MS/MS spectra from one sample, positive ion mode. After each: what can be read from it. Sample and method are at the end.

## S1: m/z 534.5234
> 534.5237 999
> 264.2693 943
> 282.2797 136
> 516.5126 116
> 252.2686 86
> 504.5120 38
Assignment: Ion formula C35H68NO2+; adduct and structure open. Class: Sphingolipids. Estimated probability 1.00. Eluted at 7.2 min.
Fragment ions: m/z 252.2686 C17H34N+; m/z 264.2693 C18H34N+; m/z 282.2797 C18H36NO+; m/z 504.5120 C34H66NO+ (loss of CH2O); m/z 516.5126 C35H66NO+ (loss of H2O); m/z 534.5237 C35H68NO2+ precursor

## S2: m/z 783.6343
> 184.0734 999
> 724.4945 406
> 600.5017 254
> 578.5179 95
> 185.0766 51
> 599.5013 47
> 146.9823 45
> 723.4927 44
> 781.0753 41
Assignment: Likely formula C45H87N2O6P ([M+H]+, ion C45H88N2O6P+). Class: Sphingolipids. Estimated probability 0.98. Eluted at 6.9 min.
Fragment ions: m/z 184.0734 C5H15NO4P+

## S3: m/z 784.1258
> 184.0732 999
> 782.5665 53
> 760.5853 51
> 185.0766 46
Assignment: Unknown. Eluted at 7.1 min.

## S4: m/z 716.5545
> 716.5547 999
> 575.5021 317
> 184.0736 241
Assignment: ether phosphatidylcholine; PC O-32:2; C40H78NO7P; [M+H]+. Only the total of carbons and double bonds is known. Eluted at 6.6 min.
Fragment ions: m/z 184.0736 C5H15NO4P+; m/z 575.5021 C37H67O4+; m/z 716.5547 C40H79NO7P+ precursor

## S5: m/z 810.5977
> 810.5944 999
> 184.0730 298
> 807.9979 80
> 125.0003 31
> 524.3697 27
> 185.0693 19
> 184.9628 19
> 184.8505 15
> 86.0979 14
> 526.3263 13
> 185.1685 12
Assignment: [M+H]+ of PC 38:4, C46H84NO8P (rule-based lipid annotation). Eluted at 7.0 min.
Fragment ions: m/z 125.0003 C2H6O4P+; m/z 184.0730 C5H15NO4P+; m/z 524.3697 C26H55NO7P+; m/z 810.5944 C46H85NO8P+ precursor

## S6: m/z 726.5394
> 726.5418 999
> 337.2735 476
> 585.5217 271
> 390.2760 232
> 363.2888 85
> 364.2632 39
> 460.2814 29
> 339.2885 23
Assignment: [M+H]+ of PE O-36:4, C41H76NO7P. Estimated probability 0.98. Eluted at 7.0 min.
Fragment ions: m/z 337.2735 C21H37O3+; m/z 339.2885 C21H39O3+; m/z 363.2888 C23H39O3+; m/z 390.2760 C20H41NO4P+; m/z 460.2814 C23H43NO6P+; m/z 585.5217 C39H69O3+; m/z 726.5418 C41H77NO7P+ precursor

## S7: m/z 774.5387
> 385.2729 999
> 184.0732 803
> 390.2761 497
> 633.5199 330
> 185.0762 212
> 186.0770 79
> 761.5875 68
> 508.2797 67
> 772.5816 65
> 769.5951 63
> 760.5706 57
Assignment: Ion formula C45H77NO7P+; adduct and structure open. Class: Glycerophospholipids. Estimated probability 0.99. Eluted at 6.8 min.
Fragment ions: m/z 184.0732 C5H15NO4P+; m/z 390.2761 C20H41NO4P+

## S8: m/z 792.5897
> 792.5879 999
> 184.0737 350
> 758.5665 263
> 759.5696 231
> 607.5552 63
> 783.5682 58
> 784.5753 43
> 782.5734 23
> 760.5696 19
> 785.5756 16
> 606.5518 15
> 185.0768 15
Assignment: [M+H]+ of PC O-38:6, C46H82NO7P (rule-based lipid annotation). Eluted at 6.4 min.
Fragment ions: m/z 184.0737 C5H15NO4P+; m/z 758.5665 C46H79O6P+•; m/z 792.5879 C46H83NO7P+ precursor

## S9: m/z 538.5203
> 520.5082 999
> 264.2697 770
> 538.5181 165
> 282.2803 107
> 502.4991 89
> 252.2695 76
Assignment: ceramide; Cer 18:1;O2/16:0; C34H67NO3; [M+H]+. Eluted at 6.9 min.
Fragment ions: m/z 252.2695 C17H34N+; m/z 264.2697 C18H34N+; m/z 282.2803 C18H36NO+; m/z 502.4991 C34H64NO+ (loss of 2 H2O); m/z 520.5082 C34H66NO2+ (loss of H2O); m/z 538.5181 C34H68NO3+ precursor

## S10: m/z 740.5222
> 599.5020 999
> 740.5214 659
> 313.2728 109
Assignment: Ion formula C41H75NO8P+; adduct and structure open. Class: Glycerophospholipids. Estimated probability 1.00. Eluted at 6.5 min.
Fragment ions: m/z 313.2728 C19H37O3+; m/z 599.5020 C39H67O4+; m/z 740.5214 C41H75NO8P+ precursor

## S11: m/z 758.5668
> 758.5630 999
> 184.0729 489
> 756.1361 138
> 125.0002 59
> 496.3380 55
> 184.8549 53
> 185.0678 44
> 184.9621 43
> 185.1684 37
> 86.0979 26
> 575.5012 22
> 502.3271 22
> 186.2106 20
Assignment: Fragments are those of a phosphatidylcholine. Mass fits PC 34:2, C42H80NO8P, as [M+H]+. Eluted at 6.3 min.
Fragment ions: m/z 125.0002 C2H6O4P+; m/z 184.0729 C5H15NO4P+; m/z 496.3380 C24H51NO7P+; m/z 502.3271 C26H49NO6P+; m/z 575.5012 C37H67O4+; m/z 758.5630 C42H81NO8P+ precursor

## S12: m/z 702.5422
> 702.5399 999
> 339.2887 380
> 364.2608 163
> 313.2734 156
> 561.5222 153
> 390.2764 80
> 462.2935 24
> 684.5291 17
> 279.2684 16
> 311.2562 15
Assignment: Likely formula C39H76NO7P ([M+H]+, ion C39H77NO7P+). Class: Glycerophospholipids. Estimated probability 1.00. Eluted at 7.3 min.
Fragment ions: m/z 279.2684 C19H35O+; m/z 313.2734 C19H37O3+; m/z 339.2887 C21H39O3+; m/z 364.2608 C18H39NO4P+; m/z 390.2764 C20H41NO4P+; m/z 561.5222 C37H69O3+; m/z 702.5399 C39H77NO7P+ precursor

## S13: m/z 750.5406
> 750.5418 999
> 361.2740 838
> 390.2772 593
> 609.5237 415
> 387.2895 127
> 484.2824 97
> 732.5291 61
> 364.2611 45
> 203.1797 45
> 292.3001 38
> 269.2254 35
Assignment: Likely formula C43H76NO7P ([M+H]+, ion C43H77NO7P+). Class: Glycerophospholipids. Estimated probability 0.99. Eluted at 6.9 min.
Fragment ions: m/z 203.1797 C15H23+; m/z 269.2254 C20H29+; m/z 292.3001 C20H38N+; m/z 361.2740 C23H37O3+; m/z 364.2611 C18H39NO4P+; m/z 387.2895 C25H39O3+; m/z 390.2772 C20H41NO4P+; m/z 484.2824 C25H43NO6P+; m/z 750.5418 C43H77NO7P+ precursor

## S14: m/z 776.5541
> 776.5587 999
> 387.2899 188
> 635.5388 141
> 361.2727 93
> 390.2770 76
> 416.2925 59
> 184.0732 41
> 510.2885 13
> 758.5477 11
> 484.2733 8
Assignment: Ion formula C45H79NO7P+; adduct and structure open. Class: Glycerophospholipids. Estimated probability 0.99. Eluted at 7.0 min.
Fragment ions: m/z 184.0732 C5H15NO4P+; m/z 361.2727 C23H37O3+; m/z 387.2899 C25H39O3+; m/z 390.2770 C20H41NO4P+; m/z 416.2925 C22H43NO4P+; m/z 758.5477 C45H77NO6P+ (loss of H2O); m/z 776.5587 C45H79NO7P+ precursor

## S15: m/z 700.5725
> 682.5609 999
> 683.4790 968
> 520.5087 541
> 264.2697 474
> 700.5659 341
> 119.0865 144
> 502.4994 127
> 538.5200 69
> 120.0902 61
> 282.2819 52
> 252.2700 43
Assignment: Head-group and chain ions give hexosylceramide: HexCer 18:1;O2/16:0, C40H77NO8, [M+H]+. Eluted at 6.2 min.
Fragment ions: m/z 119.0865 C9H11+; m/z 252.2700 C17H34N+; m/z 264.2697 C18H34N+; m/z 502.4994 C34H64NO+; m/z 520.5087 C34H66NO2+; m/z 538.5200 C34H68NO3+; m/z 682.5609 C40H76NO7+ (loss of H2O); m/z 700.5659 C40H78NO8+ precursor

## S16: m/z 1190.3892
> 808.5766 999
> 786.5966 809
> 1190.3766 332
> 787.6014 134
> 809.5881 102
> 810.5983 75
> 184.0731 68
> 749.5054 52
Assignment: Unknown. Eluted at 7.0 min.

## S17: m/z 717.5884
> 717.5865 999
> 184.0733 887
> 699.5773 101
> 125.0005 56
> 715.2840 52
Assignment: Fragments are those of a sphingomyelin. Mass fits SM 35:1;O2, C40H81N2O6P, as [M+H]+. Eluted at 6.3 min.
Fragment ions: m/z 125.0005 C2H6O4P+; m/z 184.0733 C5H15NO4P+; m/z 699.5773 C40H80N2O5P+ (loss of H2O); m/z 717.5865 C40H82N2O6P+ precursor

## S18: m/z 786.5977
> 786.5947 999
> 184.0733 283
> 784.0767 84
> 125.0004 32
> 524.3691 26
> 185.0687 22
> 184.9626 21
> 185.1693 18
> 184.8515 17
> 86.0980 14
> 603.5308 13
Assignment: [M+H]+ of PC 36:2, C44H84NO8P (rule-based lipid annotation). Only the total of carbons and double bonds is known. Co-elutes with S16, which gives this ion as a fragment: possibly formed in the source. Eluted at 7.0 min.
Fragment ions: m/z 125.0004 C2H6O4P+; m/z 184.0733 C5H15NO4P+; m/z 524.3691 C26H55NO7P+; m/z 786.5947 C44H85NO8P+ precursor

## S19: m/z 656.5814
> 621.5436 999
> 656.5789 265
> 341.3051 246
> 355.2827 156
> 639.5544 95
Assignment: Ion formula probably C39H78NO6+. Eluted at 7.2 min.
Fragment ions: m/z 341.3051 C21H41O3+; m/z 621.5436 C39H73O5+ (loss of H2O + NH3); m/z 639.5544 C39H75O6+ (loss of NH3); m/z 656.5789 C39H78NO6+ precursor

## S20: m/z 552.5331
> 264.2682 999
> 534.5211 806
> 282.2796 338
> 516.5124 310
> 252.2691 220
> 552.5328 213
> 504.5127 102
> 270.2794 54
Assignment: Cer 18:1;O2/17:0, C35H69NO3, [M+H]+; ceramide by its class-specific fragments. Double-bond positions are not determined. Eluted at 7.2 min.
Fragment ions: m/z 252.2691 C17H34N+; m/z 264.2682 C18H34N+; m/z 270.2794 C17H36NO+; m/z 282.2796 C18H36NO+; m/z 504.5127 C34H66NO+ (loss of CH4O2); m/z 516.5124 C35H66NO+ (loss of 2 H2O); m/z 552.5328 C35H70NO3+ precursor

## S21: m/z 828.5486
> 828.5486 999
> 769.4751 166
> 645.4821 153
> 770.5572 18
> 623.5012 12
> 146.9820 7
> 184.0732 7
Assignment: Likely formula C46H80NO8P ([M+Na]+, ion C46H80NNaO8P+). Class: Glycerophospholipids. Estimated probability 0.92. Eluted at 6.0 min.
Fragment ions: m/z 146.9820 C2H5NaO4P+; m/z 769.4751 C43H71NaO8P+ (loss of C3H9N); m/z 828.5486 C46H80NNaO8P+ precursor

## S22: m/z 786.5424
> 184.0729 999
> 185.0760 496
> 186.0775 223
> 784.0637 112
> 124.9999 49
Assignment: No annotation. Eluted at 6.5 min.

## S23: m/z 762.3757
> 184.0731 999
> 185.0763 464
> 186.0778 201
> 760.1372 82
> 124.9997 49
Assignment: No annotation. Eluted at 6.9 min.

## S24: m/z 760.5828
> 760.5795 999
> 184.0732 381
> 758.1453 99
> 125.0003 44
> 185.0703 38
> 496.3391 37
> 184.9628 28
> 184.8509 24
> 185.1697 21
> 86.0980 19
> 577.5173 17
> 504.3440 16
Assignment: Lipid: PC 34:1 (C42H82NO8P, [M+H]+). Eluted at 6.8 min.
Fragment ions: m/z 125.0003 C2H6O4P+; m/z 184.0732 C5H15NO4P+; m/z 496.3391 C24H51NO7P+; m/z 504.3440 C26H51NO6P+; m/z 577.5173 C37H69O4+; m/z 760.5795 C42H83NO8P+ precursor

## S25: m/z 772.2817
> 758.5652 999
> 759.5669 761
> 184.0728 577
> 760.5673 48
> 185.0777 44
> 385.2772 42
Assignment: Unknown. Eluted at 6.5 min.

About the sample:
Source: Homo sapiens
Clinical group: healthy control
Material: fasted plasma
Method: positive mode QTOF
Title: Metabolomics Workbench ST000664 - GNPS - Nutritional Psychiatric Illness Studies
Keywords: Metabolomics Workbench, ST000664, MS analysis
